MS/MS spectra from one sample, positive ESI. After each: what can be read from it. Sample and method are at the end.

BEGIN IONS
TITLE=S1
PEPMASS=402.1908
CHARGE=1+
81.0699 496 C6H9+
84.0444 736 C4H6NO+
93.0699 431 C7H9+
95.0856 535 C7H11+
105.0699 258 C8H9+
107.0856 487 C8H11+
109.1013 274 C8H13+
119.0856 675 C9H11+
121.1012 425 C9H13+
133.1012 275 C10H13+
135.1170 247 C10H15+
143.0856 505 C11H11+
145.1012 245 C11H13+
147.0806 391 C10H11O+
147.1169 276 C11H15+
170.0448 781 C7H8NO4+
171.0805 449 C12H11O+
171.1167 464 C13H15+
173.1325 306 C13H17+
188.0555 522 C7H10NO5+
199.1119 999 C14H15O+
201.1275 276 C14H17O+
209.0446 254 C10H9O5+ (loss of C12H19NO)
223.1120 262 C16H15O+ (loss of C6H13NO5)
227.1068 394 C15H15O2+ (loss of C7H13NO4)
235.1121 288 C17H15O+ (loss of C5H13NO5)
251.1069 250 C17H15O2+ (loss of C5H13NO4)
269.1172 256 C17H17O3+ (loss of C5H11NO3)
276.1392 260 C19H18NO+ (loss of C3H10O5)
304.1332 262 C20H18NO2+ (loss of C2H10O4)
306.1487 701 C20H20NO2+ (loss of C2H8O4)
324.1593 678 C20H22NO3+ (loss of C2H6O3)
334.1438 594 C21H20NO3+ (loss of CH8O3)
352.1541 801 C21H22NO4+ (loss of CH6O2)
367.2630 301
385.2739 302
END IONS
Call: Likely formula C22H27NO6 ([M+H]+, ion C22H28NO6+). RT 5.6 min.
Possible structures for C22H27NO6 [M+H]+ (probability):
  Lucilactaene, CC=C(C=C(C)C=CC=CC=C(C)C(=O)C1C(O)=NC2(O)CCOC12)C(=O)OC 26%
  CC=C(C=C(C)C=CC=CC=C(C)C(=O)C12OC1C(CCO)NC2=O)C(=O)OC 8%
  not listed 66%

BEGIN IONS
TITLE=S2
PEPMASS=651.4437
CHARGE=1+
59.0606 39
72.0808 166 C4H10N+
86.0964 429 C5H12N+
100.1122 73 C6H14N+
153.1386 64 C9H17N2+
181.1336 434 C10H17N2O+
185.1649 262 C10H21N2O+
195.1129 42 C10H15N2O2+
209.1285 999 C11H17N2O2+
210.1319 75
213.1598 299 C11H21N2O2+
235.1804 67 C14H23N2O+
239.2116 46 C14H27N2O+
263.1754 120 C15H23N2O2+
280.2020 122 C15H26N3O2+
294.2175 79 C16H28N3O2+
308.1971 217 C16H26N3O3+
312.2281 43 C16H30N3O3+
322.2125 710 C17H28N3O3+
323.2159 67
326.2437 55 C17H32N3O3+
376.2590 155 C21H34N3O3+
393.2860 164
421.2807 504 C22H37N4O4+
422.2831 76
475.3277 83 C26H43N4O4+ (loss of C7H16N2O3)
489.3430 41 C27H45N4O4+ (loss of C6H14N2O3)
506.3698 66 C27H48N5O4+ (loss of C6H11NO3)
520.3484 89 C27H46N5O5+ (loss of C6H13NO2)
534.3654 359 C28H48N5O5+ (loss of C5H11NO2)
535.3678 59
588.4112 58 C32H54N5O5+ (loss of CH5NO2)
605.4387 180 C32H57N6O5+ (loss of CH2O2)
606.4402 39
633.4329 497 C33H57N6O6+ (loss of H2O)
634.4371 108
END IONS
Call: Likely formula C33H58N6O7 ([M+H]+, ion C33H59N6O7+). RT 5.6 min.

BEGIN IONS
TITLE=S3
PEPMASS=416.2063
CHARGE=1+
58.0655 99 C3H8N+
69.0700 30
81.0700 37
86.0964 44 C5H12N+
91.0541 33
93.0699 34
100.1121 68 C6H14N+
107.0856 41 C8H11+
119.0856 999 C9H11+
120.0889 134
134.0965 31
135.0440 43 C8H7O2+
137.0598 33
143.0857 34
147.0805 50 C10H11O+
159.0804 53 C11H11O+
171.0806 43 C12H11O+
171.1167 62 C13H15+
199.1119 327 C14H15O+
200.0923 34
227.1068 131 C15H15O2+ (loss of C8H15NO4)
230.0813 59 C13H12NO3+ (loss of C10H18O3)
239.1070 42 C16H15O2+ (loss of C7H15NO4)
267.1017 37
269.1172 31
271.2056 64 C19H27O+ (loss of C4H3NO5)
273.1493 41 C17H21O3+ (loss of C6H9NO3)
307.1311 31
312.1703 44
313.1423 42 C19H21O4+ (loss of C4H9NO2)
316.6700 42
324.1593 70 C20H22NO3+ (loss of C3H8O3)
334.1448 45 C21H20NO3+ (loss of C2H10O3)
352.1544 84 C21H22NO4+ (loss of C2H8O2)
398.1931 47
398.2742 34
END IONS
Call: Ion formula C23H30NO6+; adduct and structure open. RT 5.6 min.

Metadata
Source: Alternaria
Acquired on: Q Exactive
Sample: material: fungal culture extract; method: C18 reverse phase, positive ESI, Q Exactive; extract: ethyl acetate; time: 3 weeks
Project: Chemical and Genetic Fungal Diversity
